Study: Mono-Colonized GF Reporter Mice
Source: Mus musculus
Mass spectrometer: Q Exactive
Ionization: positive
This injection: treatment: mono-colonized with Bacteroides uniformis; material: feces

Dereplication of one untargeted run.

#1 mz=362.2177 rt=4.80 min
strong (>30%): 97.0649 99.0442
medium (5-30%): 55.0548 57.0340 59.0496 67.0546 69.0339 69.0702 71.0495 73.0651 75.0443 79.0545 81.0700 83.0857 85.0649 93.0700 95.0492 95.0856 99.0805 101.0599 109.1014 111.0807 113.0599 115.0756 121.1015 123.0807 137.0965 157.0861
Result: Likely formula C17H28O7 ([M+NH4]+, ion C17H32NO7+). (p = 0.85).
Annotated peaks: 157.0861 C8H13O3+; 115.0756 C6H11O2+; 113.0599 C6H9O2+; 111.0807 C7H11O+; 109.1014 C8H13+; 101.0599 C5H9O2+; 99.0805 C6H11O+; 99.0442 C5H7O2+; 97.0649 C6H9O+; 95.0856 C7H11+; 95.0492 C6H7O+; 93.0700 C7H9+; 85.0649 C5H9O+; 83.0857 C6H11+; 81.0700 C6H9+; 79.0545 C6H7+; 75.0443 C3H7O2+; 73.0651 C4H9O+; 71.0495 C4H7O+; 69.0702 C5H9+; 69.0339 C4H5O+; 67.0546 C5H7+; 59.0496 C3H7O+; 57.0340 C3H5O+; 55.0548 C4H7+

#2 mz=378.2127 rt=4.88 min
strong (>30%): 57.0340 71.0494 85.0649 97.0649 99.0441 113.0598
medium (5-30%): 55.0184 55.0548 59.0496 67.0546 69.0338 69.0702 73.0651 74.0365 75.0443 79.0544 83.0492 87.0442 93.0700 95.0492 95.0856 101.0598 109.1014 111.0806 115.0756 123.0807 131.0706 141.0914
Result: Composition C17H32NO8+; not identified further. (p = 0.91).
Annotated peaks: 141.0914 C8H13O2+; 131.0706 C6H11O3+; 115.0756 C6H11O2+; 113.0598 C6H9O2+; 111.0806 C7H11O+; 109.1014 C8H13+; 101.0598 C5H9O2+; 99.0441 C5H7O2+; 97.0649 C6H9O+; 95.0856 C7H11+; 95.0492 C6H7O+; 93.0700 C7H9+; 87.0442 C4H7O2+; 85.0649 C5H9O+; 83.0492 C5H7O+; 79.0544 C6H7+; 75.0443 C3H7O2+; 73.0651 C4H9O+; 71.0494 C4H7O+; 69.0702 C5H9+; 69.0338 C4H5O+; 67.0546 C5H7+; 59.0496 C3H7O+; 57.0340 C3H5O+; 55.0548 C4H7+; 55.0184 C3H3O+
Ranked candidates for C17H28O8 [M+NH4]+: C(OCC(COCC1CO1)(COCC1CO1)COCC1CO1)C1CO1 (0.23); other (0.77)

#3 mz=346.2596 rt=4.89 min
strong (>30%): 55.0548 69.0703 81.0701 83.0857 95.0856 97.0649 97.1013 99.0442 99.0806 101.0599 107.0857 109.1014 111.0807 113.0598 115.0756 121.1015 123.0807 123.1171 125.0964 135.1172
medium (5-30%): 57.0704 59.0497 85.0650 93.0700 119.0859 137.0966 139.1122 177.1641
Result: Composition C18H36NO5+; not identified further. (p = 0.92).
Annotated peaks: 177.1641 C13H21+; 139.1122 C9H15O+; 135.1172 C10H15+; 125.0964 C8H13O+; 123.1171 C9H15+; 119.0859 C9H11+; 115.0756 C6H11O2+; 113.0598 C6H9O2+; 111.0807 C7H11O+; 109.1014 C8H13+; 107.0857 C8H11+; 101.0599 C5H9O2+; 99.0806 C6H11O+; 99.0442 C5H7O2+; 97.1013 C7H13+; 97.0649 C6H9O+; 95.0856 C7H11+; 93.0700 C7H9+; 85.0650 C5H9O+; 83.0857 C6H11+; 81.0701 C6H9+; 69.0703 C5H9+; 59.0497 C3H7O+; 57.0704 C4H9+; 55.0548 C4H7+

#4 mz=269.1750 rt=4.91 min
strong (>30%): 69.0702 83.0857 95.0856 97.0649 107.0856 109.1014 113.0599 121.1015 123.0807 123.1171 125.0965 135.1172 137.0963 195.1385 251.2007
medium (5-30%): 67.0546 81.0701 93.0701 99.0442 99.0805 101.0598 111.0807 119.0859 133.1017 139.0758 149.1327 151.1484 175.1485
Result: Composition C15H25O4+; not identified further. (p = 0.99).
Annotated peaks: 195.1385 C12H19O2+ loss of C3H6O2; 175.1485 C13H19+ loss of C2H6O4; 151.1484 C11H19+; 149.1327 C11H17+; 139.0758 C8H11O2+; 135.1172 C10H15+; 133.1017 C10H13+; 125.0965 C8H13O+; 123.1171 C9H15+; 119.0859 C9H11+; 113.0599 C6H9O2+; 111.0807 C7H11O+; 109.1014 C8H13+; 107.0856 C8H11+; 101.0598 C5H9O2+; 99.0805 C6H11O+; 99.0442 C5H7O2+; 97.0649 C6H9O+; 95.0856 C7H11+; 93.0701 C7H9+; 83.0857 C6H11+; 81.0701 C6H9+; 69.0702 C5H9+; 67.0546 C5H7+

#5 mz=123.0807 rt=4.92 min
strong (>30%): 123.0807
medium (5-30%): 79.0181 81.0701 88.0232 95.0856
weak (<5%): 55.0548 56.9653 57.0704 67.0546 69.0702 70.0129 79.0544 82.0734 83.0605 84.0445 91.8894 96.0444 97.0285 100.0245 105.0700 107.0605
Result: Likely formula C8H10O ([M+H]+, ion C8H11O+). (p = 0.97).
Annotated peaks: 105.0700 C8H9+ loss of H2O; 95.0856 C7H11+ loss of CO; 81.0701 C6H9+ loss of C2H2O; 79.0544 C6H7+ loss of C2H4O; 79.0181 C5H3O+ loss of C3H8; 69.0702 C5H9+ loss of C3H2O; 67.0546 C5H7+ loss of C3H4O; 57.0704 C4H9+ loss of C4H2O; 55.0548 C4H7+ loss of C4H4O

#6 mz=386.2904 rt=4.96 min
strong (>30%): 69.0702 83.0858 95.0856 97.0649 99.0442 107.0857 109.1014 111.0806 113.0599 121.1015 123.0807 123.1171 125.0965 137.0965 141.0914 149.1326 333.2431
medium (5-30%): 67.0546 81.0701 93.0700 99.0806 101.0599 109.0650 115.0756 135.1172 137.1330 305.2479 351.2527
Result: Composition C21H40NO5+; not identified further. (p = 0.99).
Annotated peaks: 351.2527 C21H35O4+ loss of H2O + NH3; 333.2431 C21H33O3+ loss of 2 H2O + NH3; 305.2479 C20H33O2+ loss of CH7NO3; 149.1326 C11H17+; 141.0914 C8H13O2+; 137.1330 C10H17+; 135.1172 C10H15+; 125.0965 C8H13O+; 123.1171 C9H15+; 115.0756 C6H11O2+; 113.0599 C6H9O2+; 111.0806 C7H11O+; 109.1014 C8H13+; 109.0650 C7H9O+; 107.0857 C8H11+; 101.0599 C5H9O2+; 99.0806 C6H11O+; 99.0442 C5H7O2+; 97.0649 C6H9O+; 95.0856 C7H11+; 93.0700 C7H9+; 83.0858 C6H11+; 81.0701 C6H9+; 69.0702 C5H9+; 67.0546 C5H7+

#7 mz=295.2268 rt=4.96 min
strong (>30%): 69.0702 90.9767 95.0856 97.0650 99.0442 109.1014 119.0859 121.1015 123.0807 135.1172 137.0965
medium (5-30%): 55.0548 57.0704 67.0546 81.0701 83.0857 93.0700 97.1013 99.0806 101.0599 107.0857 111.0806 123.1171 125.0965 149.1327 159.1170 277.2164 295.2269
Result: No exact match. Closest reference: FA 18:4 ([M+H]+ 277.2162), shifted by +18.0106 (+H2O). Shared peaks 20, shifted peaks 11. That gives C18H31O3+. The link is tentative.
Annotated peaks: 295.2269 precursor; 277.2164 C18H29O2+ loss of H2O; 159.1170 C12H15+; 149.1327 C11H17+; 135.1172 C10H15+; 125.0965 C8H13O+; 123.1171 C9H15+; 119.0859 C9H11+; 111.0806 C7H11O+; 109.1014 C8H13+; 107.0857 C8H11+; 101.0599 C5H9O2+; 99.0806 C6H11O+; 99.0442 C5H7O2+; 97.1013 C7H13+; 97.0650 C6H9O+; 95.0856 C7H11+; 93.0700 C7H9+; 83.0857 C6H11+; 81.0701 C6H9+; 69.0702 C5H9+; 67.0546 C5H7+; 57.0704 C4H9+; 55.0548 C4H7+

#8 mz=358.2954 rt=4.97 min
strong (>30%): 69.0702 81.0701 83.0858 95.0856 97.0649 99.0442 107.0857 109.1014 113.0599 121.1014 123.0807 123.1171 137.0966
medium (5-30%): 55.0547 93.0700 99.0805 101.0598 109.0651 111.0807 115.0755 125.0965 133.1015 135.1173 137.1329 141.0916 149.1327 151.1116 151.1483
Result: Composition C20H40NO4+; not identified further. (p = 1.00).
Annotated peaks: 151.1483 C11H19+; 151.1116 C10H15O+; 149.1327 C11H17+; 141.0916 C8H13O2+; 137.1329 C10H17+; 135.1173 C10H15+; 133.1015 C10H13+; 125.0965 C8H13O+; 123.1171 C9H15+; 115.0755 C6H11O2+; 113.0599 C6H9O2+; 111.0807 C7H11O+; 109.1014 C8H13+; 109.0651 C7H9O+; 107.0857 C8H11+; 101.0598 C5H9O2+; 99.0805 C6H11O+; 99.0442 C5H7O2+; 97.0649 C6H9O+; 95.0856 C7H11+; 93.0700 C7H9+; 83.0858 C6H11+; 81.0701 C6H9+; 69.0702 C5H9+; 55.0547 C4H7+

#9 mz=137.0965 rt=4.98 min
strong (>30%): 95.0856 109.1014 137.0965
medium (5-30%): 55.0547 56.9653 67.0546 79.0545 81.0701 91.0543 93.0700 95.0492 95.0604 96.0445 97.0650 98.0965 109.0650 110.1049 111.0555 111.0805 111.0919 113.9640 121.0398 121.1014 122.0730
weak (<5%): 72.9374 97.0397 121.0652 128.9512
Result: Composition C9H13O+; not identified further. (p = 1.00).
Annotated peaks: 121.0652 C8H9O+ loss of CH4; 111.0805 C7H11O+ loss of C2H2; 109.1014 C8H13+ loss of CO; 109.0650 C7H9O+ loss of C2H4; 97.0650 C6H9O+ loss of C3H4; 95.0856 C7H11+ loss of C2H2O; 95.0492 C6H7O+ loss of C3H6; 93.0700 C7H9+ loss of C2H4O; 91.0543 C7H7+ loss of C2H6O; 81.0701 C6H9+ loss of C3H4O; 79.0545 C6H7+ loss of C3H6O; 67.0546 C5H7+ loss of C4H6O; 55.0547 C4H7+ loss of C5H6O

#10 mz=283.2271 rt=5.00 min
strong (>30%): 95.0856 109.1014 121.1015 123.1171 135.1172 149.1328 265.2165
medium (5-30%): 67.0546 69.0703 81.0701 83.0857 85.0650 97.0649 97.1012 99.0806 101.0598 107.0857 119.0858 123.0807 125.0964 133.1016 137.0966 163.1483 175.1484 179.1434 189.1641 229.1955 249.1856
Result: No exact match. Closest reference: FA 16:1 ([M+H-H2O]+ 237.2213), shifted by +46.0055 (+CH2O2). 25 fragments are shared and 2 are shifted. Ion formula C17H31O3+. Treat the relationship as a lead only.
Annotated peaks: 265.2165 C17H29O2+ loss of H2O; 179.1434 C12H19O+; 163.1483 C12H19+; 149.1328 C11H17+; 135.1172 C10H15+; 133.1016 C10H13+; 125.0964 C8H13O+; 123.1171 C9H15+; 119.0858 C9H11+; 109.1014 C8H13+; 107.0857 C8H11+; 101.0598 C5H9O2+; 99.0806 C6H11O+; 97.1012 C7H13+; 97.0649 C6H9O+; 95.0856 C7H11+; 85.0650 C5H9O+; 83.0857 C6H11+; 81.0701 C6H9+; 69.0703 C5H9+; 67.0546 C5H7+

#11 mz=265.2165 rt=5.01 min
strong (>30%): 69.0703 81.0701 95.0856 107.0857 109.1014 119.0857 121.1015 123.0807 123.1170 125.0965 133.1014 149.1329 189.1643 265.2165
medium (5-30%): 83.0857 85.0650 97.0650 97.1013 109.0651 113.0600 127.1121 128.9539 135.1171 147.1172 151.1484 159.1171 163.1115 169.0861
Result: Composition C17H29O2+; not identified further. (p = 1.00).
Annotated peaks: 265.2165 precursor; 189.1643 C14H21+ loss of C3H8O2; 163.1115 C11H15O+; 151.1484 C11H19+; 149.1329 C11H17+; 147.1172 C11H15+; 135.1171 C10H15+; 133.1014 C10H13+; 127.1121 C8H15O+; 125.0965 C8H13O+; 123.1170 C9H15+; 119.0857 C9H11+; 113.0600 C6H9O2+; 109.1014 C8H13+; 109.0651 C7H9O+; 107.0857 C8H11+; 97.1013 C7H13+; 97.0650 C6H9O+; 95.0856 C7H11+; 85.0650 C5H9O+; 83.0857 C6H11+; 81.0701 C6H9+; 69.0703 C5H9+

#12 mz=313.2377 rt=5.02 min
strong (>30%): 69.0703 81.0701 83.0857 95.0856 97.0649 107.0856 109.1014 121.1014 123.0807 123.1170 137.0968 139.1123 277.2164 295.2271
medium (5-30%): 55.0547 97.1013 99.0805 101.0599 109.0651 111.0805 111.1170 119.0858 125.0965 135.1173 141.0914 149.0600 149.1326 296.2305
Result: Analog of FA 16:1; mass difference +58.0055, +C2H2O2. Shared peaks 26, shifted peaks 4. Formula C18H32O4, [M+H]+. The link is tentative.
Annotated peaks: 295.2271 C18H31O3+ loss of H2O; 277.2164 C18H29O2+ loss of 2 H2O; 149.1326 C11H17+; 149.0600 C9H9O2+; 141.0914 C8H13O2+; 139.1123 C9H15O+; 135.1173 C10H15+; 125.0965 C8H13O+; 123.1170 C9H15+; 111.1170 C8H15+; 111.0805 C7H11O+; 109.1014 C8H13+; 107.0856 C8H11+; 99.0805 C6H11O+; 97.1013 C7H13+; 97.0649 C6H9O+; 95.0856 C7H11+; 83.0857 C6H11+; 81.0701 C6H9+; 69.0703 C5H9+; 55.0547 C4H7+

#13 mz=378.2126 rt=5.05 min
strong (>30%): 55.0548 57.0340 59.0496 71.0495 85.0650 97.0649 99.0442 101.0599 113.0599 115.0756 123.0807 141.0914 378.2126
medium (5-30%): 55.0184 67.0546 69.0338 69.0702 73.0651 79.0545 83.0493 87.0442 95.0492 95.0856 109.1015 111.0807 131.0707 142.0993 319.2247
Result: Composition C17H32NO8+; not identified further. (p = 0.91).
Annotated peaks: 378.2126 precursor; 141.0914 C8H13O2+; 131.0707 C6H11O3+; 115.0756 C6H11O2+; 113.0599 C6H9O2+; 111.0807 C7H11O+; 109.1015 C8H13+; 101.0599 C5H9O2+; 99.0442 C5H7O2+; 97.0649 C6H9O+; 95.0856 C7H11+; 95.0492 C6H7O+; 87.0442 C4H7O2+; 85.0650 C5H9O+; 83.0493 C5H7O+; 79.0545 C6H7+; 73.0651 C4H9O+; 71.0495 C4H7O+; 69.0702 C5H9+; 69.0338 C4H5O+; 67.0546 C5H7+; 59.0496 C3H7O+; 57.0340 C3H5O+; 55.0548 C4H7+; 55.0184 C3H3O+
Ranked candidates for C17H28O8 [M+NH4]+: C(OCC(COCC1CO1)(COCC1CO1)COCC1CO1)C1CO1 (0.23); other (0.77)

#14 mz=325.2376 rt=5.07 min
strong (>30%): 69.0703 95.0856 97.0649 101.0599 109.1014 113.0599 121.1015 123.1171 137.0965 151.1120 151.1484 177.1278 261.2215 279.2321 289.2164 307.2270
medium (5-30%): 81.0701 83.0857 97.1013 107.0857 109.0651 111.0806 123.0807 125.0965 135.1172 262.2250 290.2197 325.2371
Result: Composition C19H33O4+; not identified further. (p = 0.98).
Annotated peaks: 325.2371 precursor; 307.2270 C19H31O3+ loss of H2O; 289.2164 C19H29O2+ loss of 2 H2O; 279.2321 C18H31O2+ loss of CH2O2; 261.2215 C18H29O+ loss of CH2O2 + H2O; 177.1278 C12H17O+; 151.1484 C11H19+; 151.1120 C10H15O+; 135.1172 C10H15+; 125.0965 C8H13O+; 123.1171 C9H15+; 113.0599 C6H9O2+; 111.0806 C7H11O+; 109.1014 C8H13+; 109.0651 C7H9O+; 107.0857 C8H11+; 101.0599 C5H9O2+; 97.1013 C7H13+; 97.0649 C6H9O+; 95.0856 C7H11+; 83.0857 C6H11+; 81.0701 C6H9+; 69.0703 C5H9+

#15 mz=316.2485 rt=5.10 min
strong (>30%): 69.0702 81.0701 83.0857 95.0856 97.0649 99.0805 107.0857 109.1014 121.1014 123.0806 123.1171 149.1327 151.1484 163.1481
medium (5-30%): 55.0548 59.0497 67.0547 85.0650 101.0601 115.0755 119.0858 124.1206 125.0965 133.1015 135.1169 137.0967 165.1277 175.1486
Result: Composition C17H34NO4+; not identified further. (p = 1.00).
Annotated peaks: 165.1277 C11H17O+; 163.1481 C12H19+; 151.1484 C11H19+; 149.1327 C11H17+; 135.1169 C10H15+; 133.1015 C10H13+; 125.0965 C8H13O+; 123.1171 C9H15+; 119.0858 C9H11+; 115.0755 C6H11O2+; 109.1014 C8H13+; 107.0857 C8H11+; 101.0601 C5H9O2+; 99.0805 C6H11O+; 97.0649 C6H9O+; 95.0856 C7H11+; 85.0650 C5H9O+; 83.0857 C6H11+; 81.0701 C6H9+; 69.0702 C5H9+; 67.0547 C5H7+; 59.0497 C3H7O+; 55.0548 C4H7+

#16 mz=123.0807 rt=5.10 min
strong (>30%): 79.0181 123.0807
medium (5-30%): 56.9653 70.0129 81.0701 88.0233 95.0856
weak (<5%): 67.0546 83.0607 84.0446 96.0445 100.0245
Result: Likely formula C8H10O ([M+H]+, ion C8H11O+). (p = 0.99).
Annotated peaks: 95.0856 C7H11+ loss of CO; 81.0701 C6H9+ loss of C2H2O; 79.0181 C5H3O+ loss of C3H8; 67.0546 C5H7+ loss of C3H4O

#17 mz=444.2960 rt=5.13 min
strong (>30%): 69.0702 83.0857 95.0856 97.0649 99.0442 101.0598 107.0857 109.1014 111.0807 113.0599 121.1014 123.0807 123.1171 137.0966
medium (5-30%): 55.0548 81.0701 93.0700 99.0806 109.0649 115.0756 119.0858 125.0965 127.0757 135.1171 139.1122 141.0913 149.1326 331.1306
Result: Best ion formula, uncertain: C23H42NO7+. (p = 0.82).
Annotated peaks: 149.1326 C11H17+; 141.0913 C8H13O2+; 139.1122 C9H15O+; 135.1171 C10H15+; 127.0757 C7H11O2+; 125.0965 C8H13O+; 123.1171 C9H15+; 119.0858 C9H11+; 115.0756 C6H11O2+; 113.0599 C6H9O2+; 111.0807 C7H11O+; 109.1014 C8H13+; 109.0649 C7H9O+; 107.0857 C8H11+; 101.0598 C5H9O2+; 99.0806 C6H11O+; 99.0442 C5H7O2+; 97.0649 C6H9O+; 95.0856 C7H11+; 93.0700 C7H9+; 83.0857 C6H11+; 81.0701 C6H9+; 69.0702 C5H9+; 55.0548 C4H7+

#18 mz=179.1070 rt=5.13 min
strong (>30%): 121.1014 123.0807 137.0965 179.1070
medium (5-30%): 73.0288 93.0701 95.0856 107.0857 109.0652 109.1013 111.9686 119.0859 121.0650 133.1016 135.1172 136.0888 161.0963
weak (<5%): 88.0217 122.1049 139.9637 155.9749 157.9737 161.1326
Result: Composition C11H15O2+; not identified further. (p = 1.00).
Annotated peaks: 179.1070 precursor; 161.0963 C11H13O+ loss of H2O; 135.1172 C10H15+ loss of CO2; 133.1016 C10H13+ loss of CH2O2; 121.0650 C8H9O+ loss of C3H6O; 119.0859 C9H11+ loss of C2H4O2; 109.1013 C8H13+ loss of C3H2O2; 109.0652 C7H9O+ loss of C4H6O; 107.0857 C8H11+ loss of C3H4O2; 95.0856 C7H11+ loss of C4H4O2; 93.0701 C7H9+ loss of C4H6O2; 73.0288 C3H5O2+

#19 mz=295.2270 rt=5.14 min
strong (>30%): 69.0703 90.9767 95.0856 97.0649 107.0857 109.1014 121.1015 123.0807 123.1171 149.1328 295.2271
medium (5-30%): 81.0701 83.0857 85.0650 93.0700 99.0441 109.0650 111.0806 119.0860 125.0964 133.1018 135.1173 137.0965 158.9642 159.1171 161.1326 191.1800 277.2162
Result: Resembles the [M+H]+ spectrum of FA 18:4 (m/z 277.2162); the precursor differs by +H2O. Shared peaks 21, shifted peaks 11. Ion formula C18H31O3+. Treat the relationship as a lead only.
Annotated peaks: 295.2271 precursor; 277.2162 C18H29O2+ loss of H2O; 161.1326 C12H17+; 159.1171 C12H15+; 149.1328 C11H17+; 135.1173 C10H15+; 133.1018 C10H13+; 125.0964 C8H13O+; 123.1171 C9H15+; 119.0860 C9H11+; 111.0806 C7H11O+; 109.1014 C8H13+; 109.0650 C7H9O+; 107.0857 C8H11+; 99.0441 C5H7O2+; 97.0649 C6H9O+; 95.0856 C7H11+; 93.0700 C7H9+; 85.0650 C5H9O+; 83.0857 C6H11+; 81.0701 C6H9+; 69.0703 C5H9+

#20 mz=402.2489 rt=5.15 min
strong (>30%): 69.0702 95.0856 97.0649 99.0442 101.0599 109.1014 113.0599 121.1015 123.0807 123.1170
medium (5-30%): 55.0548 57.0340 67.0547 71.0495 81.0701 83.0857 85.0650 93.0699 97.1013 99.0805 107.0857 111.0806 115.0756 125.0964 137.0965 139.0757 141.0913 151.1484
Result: Best ion formula, uncertain: C20H36NO7+. (p = 0.76).
Annotated peaks: 151.1484 C11H19+; 141.0913 C8H13O2+; 139.0757 C8H11O2+; 125.0964 C8H13O+; 123.1170 C9H15+; 115.0756 C6H11O2+; 113.0599 C6H9O2+; 111.0806 C7H11O+; 109.1014 C8H13+; 107.0857 C8H11+; 101.0599 C5H9O2+; 99.0805 C6H11O+; 99.0442 C5H7O2+; 97.1013 C7H13+; 97.0649 C6H9O+; 95.0856 C7H11+; 93.0699 C7H9+; 85.0650 C5H9O+; 83.0857 C6H11+; 81.0701 C6H9+; 71.0495 C4H7O+; 69.0702 C5H9+; 67.0547 C5H7+; 57.0340 C3H5O+; 55.0548 C4H7+

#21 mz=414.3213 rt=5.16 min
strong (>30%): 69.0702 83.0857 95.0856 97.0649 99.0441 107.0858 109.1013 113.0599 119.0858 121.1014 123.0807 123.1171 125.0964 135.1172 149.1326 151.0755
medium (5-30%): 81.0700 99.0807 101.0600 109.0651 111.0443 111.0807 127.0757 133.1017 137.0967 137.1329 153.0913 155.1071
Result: Composition C23H44NO5+; not identified further. (p = 0.99).
Annotated peaks: 155.1071 C9H15O2+; 153.0913 C9H13O2+; 151.0755 C9H11O2+; 149.1326 C11H17+; 137.1329 C10H17+; 135.1172 C10H15+; 133.1017 C10H13+; 127.0757 C7H11O2+; 125.0964 C8H13O+; 123.1171 C9H15+; 119.0858 C9H11+; 113.0599 C6H9O2+; 111.0807 C7H11O+; 111.0443 C6H7O2+; 109.1013 C8H13+; 109.0651 C7H9O+; 107.0858 C8H11+; 101.0600 C5H9O2+; 99.0807 C6H11O+; 99.0441 C5H7O2+; 97.0649 C6H9O+; 95.0856 C7H11+; 83.0857 C6H11+; 81.0700 C6H9+; 69.0702 C5H9+

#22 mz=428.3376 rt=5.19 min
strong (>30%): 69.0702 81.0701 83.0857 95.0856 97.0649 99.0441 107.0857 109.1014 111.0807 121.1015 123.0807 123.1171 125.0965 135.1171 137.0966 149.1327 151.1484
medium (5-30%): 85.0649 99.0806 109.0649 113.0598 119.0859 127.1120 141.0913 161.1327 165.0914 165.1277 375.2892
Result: Composition C24H46NO5+; not identified further. (p = 0.99).
Annotated peaks: 375.2892 C24H39O3+ loss of 2 H2O + NH3; 165.1277 C11H17O+; 165.0914 C10H13O2+; 161.1327 C12H17+; 151.1484 C11H19+; 149.1327 C11H17+; 141.0913 C8H13O2+; 135.1171 C10H15+; 127.1120 C8H15O+; 125.0965 C8H13O+; 123.1171 C9H15+; 119.0859 C9H11+; 113.0598 C6H9O2+; 111.0807 C7H11O+; 109.1014 C8H13+; 109.0649 C7H9O+; 107.0857 C8H11+; 99.0806 C6H11O+; 99.0441 C5H7O2+; 97.0649 C6H9O+; 95.0856 C7H11+; 85.0649 C5H9O+; 83.0857 C6H11+; 81.0701 C6H9+; 69.0702 C5H9+
